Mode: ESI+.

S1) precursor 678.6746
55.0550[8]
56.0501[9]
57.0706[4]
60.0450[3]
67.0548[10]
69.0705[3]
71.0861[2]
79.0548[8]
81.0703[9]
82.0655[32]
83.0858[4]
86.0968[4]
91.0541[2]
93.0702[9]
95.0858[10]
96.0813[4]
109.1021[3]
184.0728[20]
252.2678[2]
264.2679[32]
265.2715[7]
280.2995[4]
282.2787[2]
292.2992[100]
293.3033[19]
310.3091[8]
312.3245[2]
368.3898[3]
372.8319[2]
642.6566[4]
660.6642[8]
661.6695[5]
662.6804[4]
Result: Lipid: Cer 44:1;O2 (C44H87NO3, [M+H]+). Eluted at 5.1 min.
Assigned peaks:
55.0550 C4H7+
56.0501 C3H6N+
57.0706 C4H9+
67.0548 C5H7+
79.0548 C6H7+
81.0703 C6H9+
82.0655 C5H8N+
83.0858 C6H11+
93.0702 C7H9+
95.0858 C7H11+
96.0813 C6H10N+
280.2995 C19H38N+
660.6642 C44H86NO2+ (loss of H2O)

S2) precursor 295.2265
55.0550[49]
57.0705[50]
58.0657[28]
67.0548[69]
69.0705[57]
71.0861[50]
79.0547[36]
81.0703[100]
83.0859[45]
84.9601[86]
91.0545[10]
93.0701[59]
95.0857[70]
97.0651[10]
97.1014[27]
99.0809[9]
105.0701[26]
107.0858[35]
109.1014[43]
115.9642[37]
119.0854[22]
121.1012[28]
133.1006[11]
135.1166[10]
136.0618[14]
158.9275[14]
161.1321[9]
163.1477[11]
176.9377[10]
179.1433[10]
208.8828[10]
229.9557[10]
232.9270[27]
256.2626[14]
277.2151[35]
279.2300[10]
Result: Ion formula C18H31O3+; adduct and structure open. Confidence 1.00. Eluted at 5.9 min.
Assigned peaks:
55.0550 C4H7+
57.0705 C4H9+
67.0548 C5H7+
69.0705 C5H9+
71.0861 C5H11+
79.0547 C6H7+
81.0703 C6H9+
83.0859 C6H11+
91.0545 C7H7+
93.0701 C7H9+
95.0857 C7H11+
97.0651 C6H9O+ (loss of C12H22O2)
97.1014 C7H13+ (loss of C11H18O3)
99.0809 C6H11O+ (loss of C12H20O2)
105.0701 C8H9+ (loss of C10H22O3)
107.0858 C8H11+ (loss of C10H20O3)
109.1014 C8H13+ (loss of C10H18O3)
119.0854 C9H11+ (loss of C9H20O3)
121.1012 C9H13+ (loss of C9H18O3)
133.1006 C10H13+ (loss of C8H18O3)
135.1166 C10H15+ (loss of C8H16O3)
161.1321 C12H17+ (loss of C6H14O3)
163.1477 C12H19+ (loss of C6H12O3)
179.1433 C12H19O+ (loss of C6H12O2)

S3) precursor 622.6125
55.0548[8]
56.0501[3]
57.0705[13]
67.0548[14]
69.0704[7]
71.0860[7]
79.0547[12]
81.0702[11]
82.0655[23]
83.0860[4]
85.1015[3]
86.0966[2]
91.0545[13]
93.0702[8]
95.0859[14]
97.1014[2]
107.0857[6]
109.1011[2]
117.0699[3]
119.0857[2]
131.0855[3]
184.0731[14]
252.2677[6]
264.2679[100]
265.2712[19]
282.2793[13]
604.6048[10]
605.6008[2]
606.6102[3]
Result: ceramide; Cer 18:1;O2/22:0; C40H79NO3; [M+H]+. Eluted at 5.4 min.
Assigned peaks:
55.0548 C4H7+
57.0705 C4H9+
67.0548 C5H7+
69.0704 C5H9+
71.0860 C5H11+
79.0547 C6H7+
81.0702 C6H9+
82.0655 C5H8N+
91.0545 C7H7+
93.0702 C7H9+
95.0859 C7H11+
107.0857 C8H11+
282.2793 C18H36NO+
604.6048 C40H78NO2+ (loss of H2O)

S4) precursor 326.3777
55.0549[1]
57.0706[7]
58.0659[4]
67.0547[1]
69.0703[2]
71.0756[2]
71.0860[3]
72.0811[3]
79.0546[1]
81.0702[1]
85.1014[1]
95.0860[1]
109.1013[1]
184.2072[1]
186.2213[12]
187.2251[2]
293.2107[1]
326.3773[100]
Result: Didecyl-dimethylammonium, CCCCCCCCCC[N+](C)(C)CCCCCCCCCC or a close isomer (C22H48N, [M]+). Confidence 0.93. Eluted at 5.5 min.
Structure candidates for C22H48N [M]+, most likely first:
Didecyl-dimethylammonium, CCCCCCCCCC[N+](C)(C)CCCCCCCCCC (0.93)
not listed (0.07)
Assigned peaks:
55.0549 C4H7+
57.0706 C4H9+
58.0659 C3H8N+
69.0703 C5H9+
71.0860 C5H11+
72.0811 C4H10N+
85.1014 C6H13+
184.2072 C12H26N+ (loss of C10H22)
186.2213 C12H28N+ (loss of C10H20)
326.3773 precursor

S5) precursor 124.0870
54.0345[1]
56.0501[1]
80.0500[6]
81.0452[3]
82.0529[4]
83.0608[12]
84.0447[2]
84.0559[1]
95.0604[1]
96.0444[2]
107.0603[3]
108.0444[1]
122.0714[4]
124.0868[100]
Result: Ion formula C6H10N3+; adduct and structure open. Confidence 1.00. Eluted at 5.0 min.
Assigned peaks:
54.0345 C3H4N+ (loss of C3H6N2)
56.0501 C3H6N+ (loss of C3H4N2)
80.0500 C5H6N+ (loss of CH4N2)
81.0452 C4H5N2+ (loss of C2H5N)
83.0608 C4H7N2+ (loss of C2H3N)
95.0604 C5H7N2+ (loss of CH3N)
107.0603 C6H7N2+ (loss of NH3)
124.0868 precursor

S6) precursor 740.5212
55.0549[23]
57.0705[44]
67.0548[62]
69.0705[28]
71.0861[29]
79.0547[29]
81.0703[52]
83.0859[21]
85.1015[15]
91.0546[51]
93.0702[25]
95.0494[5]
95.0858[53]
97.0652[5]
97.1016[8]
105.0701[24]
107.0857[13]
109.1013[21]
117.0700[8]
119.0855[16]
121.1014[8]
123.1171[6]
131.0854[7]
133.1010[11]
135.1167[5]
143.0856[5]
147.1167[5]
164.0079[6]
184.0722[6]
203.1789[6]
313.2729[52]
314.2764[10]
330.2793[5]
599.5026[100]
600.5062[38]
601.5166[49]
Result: Ion formula C41H75NO8P+; adduct and structure open. Confidence 1.00. Eluted at 5.1 min.
Assigned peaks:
55.0549 C4H7+
57.0705 C4H9+
67.0548 C5H7+
69.0705 C5H9+
71.0861 C5H11+
79.0547 C6H7+
81.0703 C6H9+
83.0859 C6H11+
85.1015 C6H13+
91.0546 C7H7+
93.0702 C7H9+
95.0494 C6H7O+
95.0858 C7H11+
97.0652 C6H9O+
97.1016 C7H13+
105.0701 C8H9+
107.0857 C8H11+
109.1013 C8H13+
117.0700 C9H9+
119.0855 C9H11+
121.1014 C9H13+
123.1171 C9H15+
131.0854 C10H11+
133.1010 C10H13+
135.1167 C10H15+
143.0856 C11H11+
147.1167 C11H15+
203.1789 C15H23+
330.2793 C22H36NO+
599.5026 C39H67O4+ (loss of C2H8NO4P)

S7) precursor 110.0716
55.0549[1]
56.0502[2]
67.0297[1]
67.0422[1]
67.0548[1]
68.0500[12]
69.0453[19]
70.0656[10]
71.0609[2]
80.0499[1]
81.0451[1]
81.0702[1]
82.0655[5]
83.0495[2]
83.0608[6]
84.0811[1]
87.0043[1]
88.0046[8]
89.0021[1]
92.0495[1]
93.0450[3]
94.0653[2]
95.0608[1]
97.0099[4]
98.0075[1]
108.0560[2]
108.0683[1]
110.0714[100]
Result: Ion formula C5H8N3+; adduct and structure open. Confidence 1.00. Eluted at 5.3 min.
Assigned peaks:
55.0549 C4H7+ (loss of CHN3)
56.0502 C3H6N+ (loss of C2H2N2)
68.0500 C4H6N+ (loss of CH2N2)
69.0453 C3H5N2+ (loss of C2H3N)
70.0656 C4H8N+ (loss of CN2)
71.0609 C3H7N2+ (loss of C2HN)
83.0608 C4H7N2+ (loss of HCN)
93.0450 C5H5N2+ (loss of NH3)

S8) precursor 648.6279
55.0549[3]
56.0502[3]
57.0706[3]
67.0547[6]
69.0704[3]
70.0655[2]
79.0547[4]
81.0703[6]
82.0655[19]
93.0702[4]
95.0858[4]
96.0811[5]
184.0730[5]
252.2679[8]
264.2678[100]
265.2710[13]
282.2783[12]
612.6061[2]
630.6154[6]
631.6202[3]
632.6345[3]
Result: Fragments are those of a ceramide. Mass fits Cer 18:1;O2/24:1, C42H81NO3, as [M+H]+. Eluted at 5.2 min.
Assigned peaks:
67.0547 C5H7+
79.0547 C6H7+
81.0703 C6H9+
82.0655 C5H8N+
93.0702 C7H9+
95.0858 C7H11+
96.0811 C6H10N+

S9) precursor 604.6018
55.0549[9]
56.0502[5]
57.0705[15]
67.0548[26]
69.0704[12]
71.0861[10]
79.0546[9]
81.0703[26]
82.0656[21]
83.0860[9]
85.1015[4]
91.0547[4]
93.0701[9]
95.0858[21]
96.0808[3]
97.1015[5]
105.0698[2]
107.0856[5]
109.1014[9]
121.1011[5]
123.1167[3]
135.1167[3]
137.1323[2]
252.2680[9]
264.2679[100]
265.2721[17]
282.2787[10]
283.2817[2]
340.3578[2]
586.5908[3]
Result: Level 3: Cer 18:1;O2/22:0 | C40H79NO3 | [M+H-H2O]+. Eluted at 5.3 min.
Assigned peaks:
55.0549 C4H7+
56.0502 C3H6N+
57.0705 C4H9+
67.0548 C5H7+
69.0704 C5H9+
71.0861 C5H11+
79.0546 C6H7+
81.0703 C6H9+
82.0656 C5H8N+
83.0860 C6H11+
93.0701 C7H9+
95.0858 C7H11+
97.1015 C7H13+
107.0856 C8H11+
109.1014 C8H13+
121.1011 C9H13+

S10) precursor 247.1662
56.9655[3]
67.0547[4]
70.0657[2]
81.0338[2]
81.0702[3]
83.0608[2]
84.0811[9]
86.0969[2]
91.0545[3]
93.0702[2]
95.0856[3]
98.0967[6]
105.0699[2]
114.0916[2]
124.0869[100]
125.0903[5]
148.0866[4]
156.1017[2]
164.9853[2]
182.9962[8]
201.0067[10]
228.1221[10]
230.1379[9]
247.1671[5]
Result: Ion formula C12H19N6+; adduct and structure open. Confidence 0.98. Eluted at 5.9 min.
Assigned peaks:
84.0811 C5H10N+ (loss of C7H9N5)
98.0967 C6H12N+ (loss of C6H7N5)
124.0869 C6H10N3+ (loss of C6H9N3)
148.0866 C8H10N3+ (loss of C4H9N3)
247.1671 precursor

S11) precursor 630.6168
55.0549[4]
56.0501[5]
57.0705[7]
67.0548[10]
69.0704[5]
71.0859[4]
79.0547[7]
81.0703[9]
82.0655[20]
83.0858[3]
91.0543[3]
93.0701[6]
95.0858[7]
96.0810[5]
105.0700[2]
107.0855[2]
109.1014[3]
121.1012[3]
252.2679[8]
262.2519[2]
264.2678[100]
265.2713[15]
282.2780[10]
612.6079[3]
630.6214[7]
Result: Lipid: Cer 18:1;O2/24:1 (C42H81NO3, [M+H-H2O]+). Double-bond positions are not determined. Eluted at 5.3 min.
Assigned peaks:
55.0549 C4H7+
56.0501 C3H6N+
57.0705 C4H9+
67.0548 C5H7+
69.0704 C5H9+
79.0547 C6H7+
81.0703 C6H9+
82.0655 C5H8N+
93.0701 C7H9+
95.0858 C7H11+
96.0810 C6H10N+
630.6214 precursor

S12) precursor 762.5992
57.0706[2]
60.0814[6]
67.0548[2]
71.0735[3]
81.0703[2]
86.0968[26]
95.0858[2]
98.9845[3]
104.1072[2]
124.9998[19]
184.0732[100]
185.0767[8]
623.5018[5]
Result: Lipid: PC 34:0 (C42H84NO8P, [M+H]+). Eluted at 5.5 min.
Assigned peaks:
60.0814 C3H10N+
86.0968 C5H12N+
124.9998 C2H6O4P+
184.0732 C5H15NO4P+
623.5018 C34H72O7P+ (loss of C8H13NO)

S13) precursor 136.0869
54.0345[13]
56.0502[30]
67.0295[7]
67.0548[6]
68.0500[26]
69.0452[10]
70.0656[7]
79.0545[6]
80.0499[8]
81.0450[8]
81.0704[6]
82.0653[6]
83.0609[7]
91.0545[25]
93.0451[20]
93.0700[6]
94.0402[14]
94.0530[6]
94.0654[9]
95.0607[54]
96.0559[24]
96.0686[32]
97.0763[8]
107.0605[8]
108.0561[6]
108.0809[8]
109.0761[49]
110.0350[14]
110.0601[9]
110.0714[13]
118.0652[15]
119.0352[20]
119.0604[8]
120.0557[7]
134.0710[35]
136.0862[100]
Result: Ion formula C7H10N3+; adduct and structure open. Confidence 0.97. Eluted at 5.0 min.
Assigned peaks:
54.0345 C3H4N+ (loss of C4H6N2)
56.0502 C3H6N+ (loss of C4H4N2)
67.0295 C3H3N2+ (loss of C4H7N)
67.0548 C5H7+ (loss of C2H3N3)
68.0500 C4H6N+ (loss of C3H4N2)
69.0452 C3H5N2+ (loss of C4H5N)
70.0656 C4H8N+ (loss of C3H2N2)
79.0545 C6H7+ (loss of CH3N3)
80.0499 C5H6N+ (loss of C2H4N2)
81.0450 C4H5N2+ (loss of C3H5N)
81.0704 C6H9+ (loss of CHN3)
82.0653 C5H8N+ (loss of C2H2N2)
83.0609 C4H7N2+ (loss of C3H3N)
93.0451 C5H5N2+ (loss of C2H5N)
94.0402 C4H4N3+ (loss of C3H6)
94.0530 C5H6N2+•
94.0654 C6H8N+ (loss of CH2N2)
95.0607 C5H7N2+ (loss of C2H3N)
96.0559 C4H6N3+ (loss of C3H4)
97.0763 C5H9N2+ (loss of C2HN)
107.0605 C6H7N2+ (loss of CH3N)
108.0561 C5H6N3+ (loss of C2H4)
109.0761 C6H9N2+ (loss of HCN)
110.0714 C5H8N3+ (loss of C2H2)
119.0604 C7H7N2+ (loss of NH3)
120.0557 C6H6N3+ (loss of CH4)
136.0862 precursor

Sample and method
MS platform: Q Exactive Plus
Preparation in this study: Tissue homogenised in water, extracted with 50% methanol then 3:1 dichloromethane:methanol, pooled; Kinetex C8 UHPLC, Q Exactive Plus, positive mode data-dependent MS/MS.
Sample: method: C8 column, positive mode, Q Exactive Plus; run type: pooled QC
Project: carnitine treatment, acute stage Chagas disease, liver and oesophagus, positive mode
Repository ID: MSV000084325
